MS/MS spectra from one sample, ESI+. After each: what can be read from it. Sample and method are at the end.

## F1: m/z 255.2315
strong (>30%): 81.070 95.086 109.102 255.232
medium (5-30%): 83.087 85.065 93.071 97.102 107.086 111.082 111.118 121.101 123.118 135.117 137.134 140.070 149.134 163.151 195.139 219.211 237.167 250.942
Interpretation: The ion is C16H31O2+. (p = 1.00). Retention time: 6.7 min.
Peaks:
  81.070 C6H9+ loss of C10H22O2
  83.087 C6H11+ loss of C10H20O2
  85.065 C5H9O+ loss of C11H22O
  93.071 C7H9+ loss of C9H22O2
  95.086 C7H11+ loss of C9H20O2
  97.102 C7H13+ loss of C9H18O2
  107.086 C8H11+ loss of C8H20O2
  109.102 C8H13+ loss of C8H18O2
  111.082 C7H11O+ loss of C9H20O
  111.118 C8H15+ loss of C8H16O2
  121.101 C9H13+ loss of C7H18O2
  123.118 C9H15+ loss of C7H16O2
  135.117 C10H15+ loss of C6H16O2
  137.134 C10H17+ loss of C6H14O2
  219.211 C16H27+ loss of 2 H2O
  255.232 precursor

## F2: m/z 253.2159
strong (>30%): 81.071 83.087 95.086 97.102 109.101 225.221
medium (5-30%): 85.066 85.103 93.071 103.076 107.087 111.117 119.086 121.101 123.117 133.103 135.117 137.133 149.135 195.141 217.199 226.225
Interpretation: The ion is C16H29O2+. Likely class: Fatty Acyls. (p = 1.00). Retention time: 6.8 min.
Peaks:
  81.071 C6H9+ loss of C10H20O2
  83.087 C6H11+ loss of C10H18O2
  85.066 C5H9O+ loss of C11H20O
  85.103 C6H13+ loss of C10H16O2
  93.071 C7H9+ loss of C9H20O2
  95.086 C7H11+ loss of C9H18O2
  97.102 C7H13+ loss of C9H16O2
  103.076 C5H11O2+ loss of C11H18
  107.087 C8H11+ loss of C8H18O2
  109.101 C8H13+ loss of C8H16O2
  111.117 C8H15+ loss of C8H14O2
  119.086 C9H11+ loss of C7H18O2
  121.101 C9H13+ loss of C7H16O2
  123.117 C9H15+ loss of C7H14O2
  135.117 C10H15+ loss of C6H14O2
  137.133 C10H17+ loss of C6H12O2
  225.221 C15H29O+ loss of CO

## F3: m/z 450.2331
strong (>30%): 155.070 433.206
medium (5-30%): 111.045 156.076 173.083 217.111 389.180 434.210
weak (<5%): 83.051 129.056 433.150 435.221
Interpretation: The ion is C20H36NO10+. Likely class: Carboxylic acids and derivatives. (p = 0.99). Retention time: 6.8 min.
Peaks:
  83.051 C5H7O+
  111.045 C6H7O2+
  155.070 C8H11O3+
  173.083 C11H11NO+•
  217.111 C13H15NO2+•
  389.180 C18H29O9+ loss of C2H7NO
  433.206 C20H33O10+ loss of NH3

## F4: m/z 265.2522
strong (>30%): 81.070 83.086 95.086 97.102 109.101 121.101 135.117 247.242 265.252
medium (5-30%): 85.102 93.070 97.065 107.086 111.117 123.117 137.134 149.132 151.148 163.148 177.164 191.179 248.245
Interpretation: The ion is C18H33O+. Likely class: Fatty Acyls. (p = 1.00). Retention time: 6.9 min.
Peaks:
  81.070 C6H9+ loss of C12H24O
  83.086 C6H11+ loss of C12H22O
  85.102 C6H13+ loss of C12H20O
  93.070 C7H9+ loss of C11H24O
  95.086 C7H11+ loss of C11H22O
  97.065 C6H9O+ loss of C12H24
  97.102 C7H13+ loss of C11H20O
  107.086 C8H11+ loss of C10H22O
  109.101 C8H13+ loss of C10H20O
  111.117 C8H15+ loss of C10H18O
  121.101 C9H13+ loss of C9H20O
  123.117 C9H15+ loss of C9H18O
  135.117 C10H15+ loss of C8H18O
  149.132 C11H17+ loss of C7H16O
  151.148 C11H19+ loss of C7H14O
  163.148 C12H19+ loss of C6H14O
  177.164 C13H21+ loss of C5H12O
  191.179 C14H23+ loss of C4H10O
  247.242 C18H31+ loss of H2O
  265.252 precursor

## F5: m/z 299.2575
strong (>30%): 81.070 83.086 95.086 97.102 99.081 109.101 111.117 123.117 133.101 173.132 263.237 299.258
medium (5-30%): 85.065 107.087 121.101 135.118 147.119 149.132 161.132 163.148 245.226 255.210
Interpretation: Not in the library, but it fragments like FA 18:2 offset by +18.0106 = +H2O. (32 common, 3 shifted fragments) Ion formula C18H35O3+. Probably water added: a hydrated form, or a less dehydrated ion of the same compound; the site is not known. The scaffold is a hypothesis. Retention time: 6.9 min.
Peaks:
  81.070 C6H9+
  83.086 C6H11+
  85.065 C5H9O+
  95.086 C7H11+
  97.102 C7H13+
  99.081 C6H11O+
  107.087 C8H11+ loss of C10H24O3
  109.101 C8H13+ loss of C10H22O3
  111.117 C8H15+ loss of C10H20O3
  121.101 C9H13+ loss of C9H22O3
  123.117 C9H15+ loss of C9H20O3
  133.101 C10H13+ loss of C8H22O3
  135.118 C10H15+ loss of C8H20O3
  149.132 C11H17+ loss of C7H18O3
  161.132 C12H17+ loss of C6H18O3
  163.148 C12H19+ loss of C6H16O3
  245.226 C18H29+ loss of 3 H2O
  263.237 C18H31O+ loss of 2 H2O
  299.258 precursor

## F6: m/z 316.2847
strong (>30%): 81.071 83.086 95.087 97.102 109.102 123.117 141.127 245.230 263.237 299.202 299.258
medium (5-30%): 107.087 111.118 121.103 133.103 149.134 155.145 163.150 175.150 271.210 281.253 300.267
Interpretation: Ion C18H38NO3+, likely [M+NH4]+ of C18H34O3; structure open. Likely class: Fatty Acyls. (p = 0.95). Retention time: 7.1 min.
Chance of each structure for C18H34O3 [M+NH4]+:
  FA 18:1+1O, CCCCCCCCC1OC1CCCCCCCC(=O)O 0.29
  10-Oxooctadecanoic acid, CCCCCCCCC(=O)CCCCCCCCC(=O)O 0.25
  9-Oxooctadecanoic acid, CCCCCCCCCC(=O)CCCCCCCC(=O)O 0.04
  something else 0.42
Peaks:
  81.071 C6H9+
  83.086 C6H11+
  95.087 C7H11+
  97.102 C7H13+
  107.087 C8H11+
  109.102 C8H13+
  123.117 C9H15+ loss of C9H23NO3
  133.103 C10H13+ loss of C8H25NO3
  141.127 C9H17O+ loss of C9H21NO2
  263.237 C18H31O+ loss of 2 H2O + NH3
  299.258 C18H35O3+ loss of NH3

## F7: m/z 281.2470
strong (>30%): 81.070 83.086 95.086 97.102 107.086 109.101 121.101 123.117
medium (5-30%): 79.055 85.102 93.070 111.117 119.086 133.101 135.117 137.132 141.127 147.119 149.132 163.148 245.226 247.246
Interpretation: The ion is C18H33O2+. Likely class: Fatty Acyls. (p = 1.00). Retention time: 7.1 min.
Peaks:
  79.055 C6H7+
  81.070 C6H9+
  83.086 C6H11+ loss of C12H22O2
  85.102 C6H13+ loss of C12H20O2
  93.070 C7H9+ loss of C11H24O2
  95.086 C7H11+ loss of C11H22O2
  97.102 C7H13+ loss of C11H20O2
  107.086 C8H11+ loss of C10H22O2
  109.101 C8H13+ loss of C10H20O2
  111.117 C8H15+ loss of C10H18O2
  119.086 C9H11+ loss of C9H22O2
  121.101 C9H13+ loss of C9H20O2
  123.117 C9H15+ loss of C9H18O2
  133.101 C10H13+ loss of C8H20O2
  135.117 C10H15+ loss of C8H18O2
  137.132 C10H17+ loss of C8H16O2
  141.127 C9H17O+ loss of C9H16O
  149.132 C11H17+ loss of C7H16O2
  163.148 C12H19+ loss of C6H14O2
  245.226 C18H29+ loss of 2 H2O

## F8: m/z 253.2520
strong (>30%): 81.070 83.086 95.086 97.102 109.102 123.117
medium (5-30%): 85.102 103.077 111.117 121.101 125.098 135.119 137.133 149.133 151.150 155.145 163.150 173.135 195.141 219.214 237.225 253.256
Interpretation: The ion is C17H33O+. (p = 1.00). Retention time: 7.2 min.
Chance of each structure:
  Methyl hexadecanoate, CCCCCCCCCCCCCCCC(=O)OC as [M+H-H2O]+ 0.06
  FA 17:0, CCCCCCCCCCCCCCCCC(=O)O as [M+H-H2O]+ 0.06
  heptadec-10-en-2-one, CCCCCCC=CCCCCCCCC(C)=O as [M+H]+ 0.05
  4-hydroxyheptadecan-6-one, CCCCCCCCCCCC(=O)CC(O)CCC as [M+H-H2O]+ 0.04
  something else 0.79
Peaks:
  81.070 C6H9+ loss of C11H24O
  83.086 C6H11+ loss of C11H22O
  85.102 C6H13+ loss of C11H20O
  95.086 C7H11+ loss of C10H22O
  97.102 C7H13+ loss of C10H20O
  109.102 C8H13+ loss of C9H20O
  111.117 C8H15+ loss of C9H18O
  121.101 C9H13+ loss of C8H20O
  123.117 C9H15+ loss of C8H18O
  137.133 C10H17+ loss of C7H16O
  155.145 C10H19O+ loss of C7H14
  253.256 precursor

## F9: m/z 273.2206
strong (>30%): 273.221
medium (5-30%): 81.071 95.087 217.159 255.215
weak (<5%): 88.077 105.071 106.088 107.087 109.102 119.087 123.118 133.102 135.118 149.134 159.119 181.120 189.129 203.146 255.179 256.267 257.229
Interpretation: The ion is C19H29O+. (p = 0.98). Retention time: 7.2 min.
Peaks:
  95.087 C7H11+ loss of C12H18O
  105.071 C8H9+ loss of C11H20O
  107.087 C8H11+ loss of C11H18O
  109.102 C8H13+ loss of C11H16O
  119.087 C9H11+ loss of C10H18O
  133.102 C10H13+ loss of C9H16O
  135.118 C10H15+ loss of C9H14O
  149.134 C11H17+ loss of C8H12O
  189.129 C13H17O+ loss of C6H12
  217.159 C15H21O+ loss of C4H8
  273.221 precursor

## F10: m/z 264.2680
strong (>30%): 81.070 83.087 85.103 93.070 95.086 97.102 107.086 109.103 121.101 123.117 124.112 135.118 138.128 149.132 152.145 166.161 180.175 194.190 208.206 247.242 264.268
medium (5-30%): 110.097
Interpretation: The ion is C18H34N+. Likely class: Organonitrogen compounds. (p = 1.00). Retention time: 7.5 min.
Peaks:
  81.070 C6H9+ loss of C12H25N
  83.087 C6H11+ loss of C12H23N
  85.103 C6H13+ loss of C12H21N
  93.070 C7H9+ loss of C11H25N
  95.086 C7H11+ loss of C11H23N
  97.102 C7H13+ loss of C11H21N
  107.086 C8H11+ loss of C10H23N
  109.103 C8H13+ loss of C10H21N
  110.097 C7H12N+ loss of C11H22
  121.101 C9H13+ loss of C9H21N
  123.117 C9H15+ loss of C9H19N
  124.112 C8H14N+ loss of C10H20
  135.118 C10H15+ loss of C8H19N
  138.128 C9H16N+ loss of C9H18
  149.132 C11H17+ loss of C7H17N
  180.175 C12H22N+ loss of C6H12
  194.190 C13H24N+ loss of C5H10
  208.206 C14H26N+ loss of C4H8
  247.242 C18H31+ loss of NH3
  264.268 precursor

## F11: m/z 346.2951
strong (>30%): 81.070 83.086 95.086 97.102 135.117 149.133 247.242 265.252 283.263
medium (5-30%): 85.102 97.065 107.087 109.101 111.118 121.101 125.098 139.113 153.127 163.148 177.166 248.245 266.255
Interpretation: Ion C19H40NO4+, likely [M+NH4]+ of C19H36O4; structure open. Likely class: Fatty Acyls. (p = 0.97). Retention time: 7.7 min.
Peaks:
  81.070 C6H9+
  83.086 C6H11+
  85.102 C6H13+
  95.086 C7H11+
  97.065 C6H9O+
  97.102 C7H13+
  107.087 C8H11+
  109.101 C8H13+
  121.101 C9H13+
  125.098 C8H13O+
  135.117 C10H15+
  149.133 C11H17+ loss of C8H23NO4
  153.127 C10H17O+ loss of C9H23NO3
  163.148 C12H19+ loss of C7H21NO4
  247.242 C18H31+ loss of CH9NO4
  265.252 C18H33O+ loss of CH7NO3
  283.263 C18H35O2+ loss of CH5NO2

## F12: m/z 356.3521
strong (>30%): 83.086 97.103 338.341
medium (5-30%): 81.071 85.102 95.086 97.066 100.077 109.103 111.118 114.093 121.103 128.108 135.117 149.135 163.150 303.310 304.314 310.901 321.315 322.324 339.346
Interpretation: The ion is C22H46NO2+. Likely class: Fatty Acyls. (p = 1.00). Retention time: 7.7 min.
Peaks:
  81.071 C6H9+
  83.086 C6H11+
  85.102 C6H13+
  95.086 C7H11+
  97.103 C7H13+
  100.077 C5H10NO+
  114.093 C6H12NO+
  128.108 C7H14NO+
  135.117 C10H15+
  321.315 C22H41O+ loss of H2O + NH3
  338.341 C22H44NO+ loss of H2O

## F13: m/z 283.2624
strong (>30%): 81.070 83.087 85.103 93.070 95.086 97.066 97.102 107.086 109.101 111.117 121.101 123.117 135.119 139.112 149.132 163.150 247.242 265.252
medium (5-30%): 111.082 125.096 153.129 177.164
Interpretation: The ion is C18H35O2+. (p = 1.00). Retention time: 7.9 min.
Peaks:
  81.070 C6H9+
  83.087 C6H11+
  85.103 C6H13+ loss of C12H22O2
  93.070 C7H9+ loss of C11H26O2
  95.086 C7H11+ loss of C11H24O2
  97.066 C6H9O+ loss of C12H26O
  97.102 C7H13+ loss of C11H22O2
  107.086 C8H11+ loss of C10H24O2
  109.101 C8H13+ loss of C10H22O2
  111.082 C7H11O+ loss of C11H24O
  111.117 C8H15+ loss of C10H20O2
  121.101 C9H13+ loss of C9H22O2
  123.117 C9H15+ loss of C9H20O2
  125.096 C8H13O+ loss of C10H22O
  139.112 C9H15O+ loss of C9H20O
  149.132 C11H17+ loss of C7H18O2
  247.242 C18H31+ loss of 2 H2O
  265.252 C18H33O+ loss of H2O

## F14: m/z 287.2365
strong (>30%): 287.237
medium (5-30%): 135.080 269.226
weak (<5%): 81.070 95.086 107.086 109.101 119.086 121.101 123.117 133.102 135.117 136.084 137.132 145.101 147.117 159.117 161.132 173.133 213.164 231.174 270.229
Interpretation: The ion is C20H31O+. (p = 1.00). Retention time: 7.9 min.
Peaks:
  81.070 C6H9+
  95.086 C7H11+ loss of C13H20O
  107.086 C8H11+ loss of C12H20O
  109.101 C8H13+ loss of C12H18O
  119.086 C9H11+ loss of C11H20O
  121.101 C9H13+ loss of C11H18O
  123.117 C9H15+ loss of C11H16O
  133.102 C10H13+ loss of C10H18O
  135.080 C9H11O+ loss of C11H20
  135.117 C10H15+ loss of C10H16O
  137.132 C10H17+ loss of C10H14O
  145.101 C11H13+ loss of C9H18O
  147.117 C11H15+ loss of C9H16O
  159.117 C12H15+ loss of C8H16O
  161.132 C12H17+ loss of C8H14O
  173.133 C13H17+ loss of C7H14O
  213.164 C16H21+ loss of C4H10O
  269.226 C20H29+ loss of H2O
  287.237 precursor

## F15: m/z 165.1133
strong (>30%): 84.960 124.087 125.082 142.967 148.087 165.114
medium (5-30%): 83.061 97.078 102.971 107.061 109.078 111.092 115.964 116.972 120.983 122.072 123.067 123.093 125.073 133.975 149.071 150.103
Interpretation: The ion is C8H13N4+. (p = 0.94). Retention time: 7.9 min.
Peaks:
  83.061 C4H7N2+ loss of C4H6N2
  107.061 C6H7N2+ loss of C2H6N2
  111.092 C6H11N2+ loss of C2H2N2
  122.072 C6H8N3+ loss of C2H5N
  123.067 C5H7N4+ loss of C3H6
  124.087 C6H10N3+ loss of C2H3N
  125.082 C5H9N4+ loss of C3H4
  148.087 C8H10N3+ loss of NH3
  165.114 precursor

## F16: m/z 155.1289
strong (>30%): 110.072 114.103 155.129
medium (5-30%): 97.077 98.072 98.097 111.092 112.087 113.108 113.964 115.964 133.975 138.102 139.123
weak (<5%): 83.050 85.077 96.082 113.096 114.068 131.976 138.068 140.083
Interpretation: The ion is C7H15N4+. (p = 0.99). Retention time: 8.1 min.
Peaks:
  85.077 C4H9N2+ loss of C3H6N2
  96.082 C6H10N+ loss of CH5N3
  97.077 C5H9N2+ loss of C2H6N2
  98.072 C4H8N3+ loss of C3H7N
  98.097 C6H12N+ loss of CH3N3
  110.072 C5H8N3+ loss of C2H7N
  111.092 C6H11N2+ loss of CH4N2
  112.087 C5H10N3+ loss of C2H5N
  113.108 C6H13N2+ loss of CH2N2
  114.103 C5H12N3+ loss of C2H3N
  138.102 C7H12N3+ loss of NH3
  155.129 precursor

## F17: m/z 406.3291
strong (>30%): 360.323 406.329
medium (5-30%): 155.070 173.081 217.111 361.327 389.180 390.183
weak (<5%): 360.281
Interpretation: Ion C23H45NNaO3+, likely [M+Na]+ of C23H45NO3; structure open. Another ion of the same compound would help confirm this. (p = 0.92). Retention time: 8.4 min.
Peaks:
  155.070 C8H11O3+
  360.323 C22H43NNaO+ loss of CH2O2
  406.329 precursor

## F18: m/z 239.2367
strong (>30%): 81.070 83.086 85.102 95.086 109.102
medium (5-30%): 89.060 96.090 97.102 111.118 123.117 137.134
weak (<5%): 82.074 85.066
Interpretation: The ion is C16H31O+. Likely class: Fatty Acyls. (p = 1.00). Retention time: 8.4 min.
Peaks:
  81.070 C6H9+ loss of C10H22O
  83.086 C6H11+ loss of C10H20O
  85.066 C5H9O+ loss of C11H22
  85.102 C6H13+ loss of C10H18O
  95.086 C7H11+ loss of C9H20O
  97.102 C7H13+ loss of C9H18O
  109.102 C8H13+ loss of C8H18O
  123.117 C9H15+ loss of C7H16O
  137.134 C10H17+ loss of C6H14O

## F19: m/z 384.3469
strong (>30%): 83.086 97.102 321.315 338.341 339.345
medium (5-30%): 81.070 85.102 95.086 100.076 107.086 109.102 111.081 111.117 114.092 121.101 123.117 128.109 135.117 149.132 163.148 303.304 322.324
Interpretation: Ion C23H46NO3+, likely [M+H]+ of C23H45NO3; structure open. (p = 0.95). Retention time: 8.4 min.
Chance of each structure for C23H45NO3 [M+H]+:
  23-amino-23-oxotricosanoic acid, NC(=O)CCCCCCCCCCCCCCCCCCCCCC(=O)O 0.09
  2-amino-8-oxotricosanoic acid, CCCCCCCCCCCCCCCC(=O)CCCCCC(N)C(=O)O 0.05
  something else 0.86
Peaks:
  81.070 C6H9+
  83.086 C6H11+
  85.102 C6H13+
  95.086 C7H11+
  97.102 C7H13+
  100.076 C5H10NO+
  107.086 C8H11+
  109.102 C8H13+
  111.081 C7H11O+
  111.117 C8H15+
  114.092 C6H12NO+
  121.101 C9H13+
  123.117 C9H15+
  135.117 C10H15+
  149.132 C11H17+
  163.148 C12H19+
  303.304 C22H39+ loss of CH7NO3
  321.315 C22H41O+ loss of CH5NO2
  338.341 C22H44NO+ loss of CH2O2

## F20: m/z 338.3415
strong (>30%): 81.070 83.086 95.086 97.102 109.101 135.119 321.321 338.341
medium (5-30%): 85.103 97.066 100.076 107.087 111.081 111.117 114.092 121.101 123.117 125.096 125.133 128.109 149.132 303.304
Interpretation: The ion is C22H44NO+. Likely class: Fatty Acyls. (p = 1.00) May be an in-source fragment of F19. Retention time: 8.4 min.
Peaks:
  81.070 C6H9+
  83.086 C6H11+
  85.103 C6H13+
  95.086 C7H11+
  97.066 C6H9O+
  97.102 C7H13+
  100.076 C5H10NO+
  107.087 C8H11+
  109.101 C8H13+
  111.081 C7H11O+
  111.117 C8H15+
  114.092 C6H12NO+
  121.101 C9H13+
  123.117 C9H15+
  125.096 C8H13O+
  125.133 C9H17+
  149.132 C11H17+ loss of C11H27NO
  303.304 C22H39+ loss of H2O + NH3
  338.341 precursor

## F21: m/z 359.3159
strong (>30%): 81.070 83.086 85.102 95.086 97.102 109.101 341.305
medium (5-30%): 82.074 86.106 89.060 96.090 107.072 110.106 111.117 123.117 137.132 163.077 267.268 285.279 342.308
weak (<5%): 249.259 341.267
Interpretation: C21H42O4, [M+H]+: MG 18:0 or an isomer (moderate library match). The spectrum gives chain length, not branching or attachment site. Belongs to monoacylglycerol. Retention time: 8.5 min.
Peaks:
  81.070 C6H9+
  83.086 C6H11+
  85.102 C6H13+
  95.086 C7H11+
  97.102 C7H13+
  109.101 C8H13+
  111.117 C8H15+
  123.117 C9H15+
  137.132 C10H17+
  249.259 C18H33+ loss of C3H10O4
  267.268 C18H35O+ loss of C3H8O3
  285.279 C18H37O2+ loss of C3H6O2
  341.305 C21H41O3+ loss of H2O

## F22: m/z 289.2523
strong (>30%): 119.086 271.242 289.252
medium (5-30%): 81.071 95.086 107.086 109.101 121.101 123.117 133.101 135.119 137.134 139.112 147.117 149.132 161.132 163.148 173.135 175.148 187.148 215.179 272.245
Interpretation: The ion is C20H33O+. (p = 1.00). Retention time: 8.5 min.
Peaks:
  81.071 C6H9+
  95.086 C7H11+ loss of C13H22O
  107.086 C8H11+ loss of C12H22O
  109.101 C8H13+ loss of C12H20O
  119.086 C9H11+ loss of C11H22O
  121.101 C9H13+ loss of C11H20O
  123.117 C9H15+ loss of C11H18O
  133.101 C10H13+ loss of C10H20O
  139.112 C9H15O+ loss of C11H18
  147.117 C11H15+ loss of C9H18O
  149.132 C11H17+ loss of C9H16O
  161.132 C12H17+ loss of C8H16O
  163.148 C12H19+ loss of C8H14O
  175.148 C13H19+ loss of C7H14O
  187.148 C14H19+ loss of C6H14O
  215.179 C16H23+ loss of C4H10O
  271.242 C20H31+ loss of H2O
  289.252 precursor

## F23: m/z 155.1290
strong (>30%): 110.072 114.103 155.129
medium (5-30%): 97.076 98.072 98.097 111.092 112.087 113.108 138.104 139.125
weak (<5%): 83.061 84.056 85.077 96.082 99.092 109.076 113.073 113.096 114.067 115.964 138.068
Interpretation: The ion is C7H15N4+. (p = 0.99). Retention time: 8.5 min.
Peaks:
  83.061 C4H7N2+ loss of C3H8N2
  84.056 C3H6N3+ loss of C4H9N
  85.077 C4H9N2+ loss of C3H6N2
  96.082 C6H10N+ loss of CH5N3
  97.076 C5H9N2+ loss of C2H6N2
  98.072 C4H8N3+ loss of C3H7N
  98.097 C6H12N+ loss of CH3N3
  99.092 C5H11N2+ loss of C2H4N2
  109.076 C6H9N2+ loss of CH6N2
  110.072 C5H8N3+ loss of C2H7N
  111.092 C6H11N2+ loss of CH4N2
  112.087 C5H10N3+ loss of C2H5N
  113.108 C6H13N2+ loss of CH2N2
  114.103 C5H12N3+ loss of C2H3N
  138.104 C7H12N3+ loss of NH3
  155.129 precursor

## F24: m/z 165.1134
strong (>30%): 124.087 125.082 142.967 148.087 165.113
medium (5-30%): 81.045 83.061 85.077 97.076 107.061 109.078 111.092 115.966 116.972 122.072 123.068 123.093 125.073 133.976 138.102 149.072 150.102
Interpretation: The ion is C8H13N4+. (p = 0.94). Retention time: 8.5 min.
Peaks:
  81.045 C4H5N2+ loss of C4H8N2
  83.061 C4H7N2+ loss of C4H6N2
  85.077 C4H9N2+ loss of C4H4N2
  97.076 C5H9N2+ loss of C3H4N2
  107.061 C6H7N2+ loss of C2H6N2
  109.078 C6H9N2+ loss of C2H4N2
  111.092 C6H11N2+ loss of C2H2N2
  122.072 C6H8N3+ loss of C2H5N
  123.068 C5H7N4+ loss of C3H6
  123.093 C7H11N2+ loss of CH2N2
  124.087 C6H10N3+ loss of C2H3N
  125.082 C5H9N4+ loss of C3H4
  138.102 C7H12N3+ loss of HCN
  148.087 C8H10N3+ loss of NH3
  165.113 precursor

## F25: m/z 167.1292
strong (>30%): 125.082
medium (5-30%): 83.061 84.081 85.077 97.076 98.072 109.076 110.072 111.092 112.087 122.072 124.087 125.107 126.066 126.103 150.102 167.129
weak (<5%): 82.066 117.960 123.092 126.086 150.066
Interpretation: The ion is C8H15N4+. (p = 1.00). Retention time: 8.6 min.
Peaks:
  83.061 C4H7N2+ loss of C4H8N2
  84.081 C5H10N+ loss of C3H5N3
  85.077 C4H9N2+ loss of C4H6N2
  97.076 C5H9N2+ loss of C3H6N2
  98.072 C4H8N3+ loss of C4H7N
  109.076 C6H9N2+ loss of C2H6N2
  110.072 C5H8N3+ loss of C3H7N
  111.092 C6H11N2+ loss of C2H4N2
  112.087 C5H10N3+ loss of C3H5N
  122.072 C6H8N3+ loss of C2H7N
  123.092 C7H11N2+ loss of CH4N2
  124.087 C6H10N3+ loss of C2H5N
  125.082 C5H9N4+ loss of C3H6
  125.107 C7H13N2+ loss of CH2N2
  126.103 C6H12N3+ loss of C2H3N
  150.102 C8H12N3+ loss of NH3
  167.129 precursor

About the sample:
Species: Homo sapiens
Acquired on: Q Exactive
Preparation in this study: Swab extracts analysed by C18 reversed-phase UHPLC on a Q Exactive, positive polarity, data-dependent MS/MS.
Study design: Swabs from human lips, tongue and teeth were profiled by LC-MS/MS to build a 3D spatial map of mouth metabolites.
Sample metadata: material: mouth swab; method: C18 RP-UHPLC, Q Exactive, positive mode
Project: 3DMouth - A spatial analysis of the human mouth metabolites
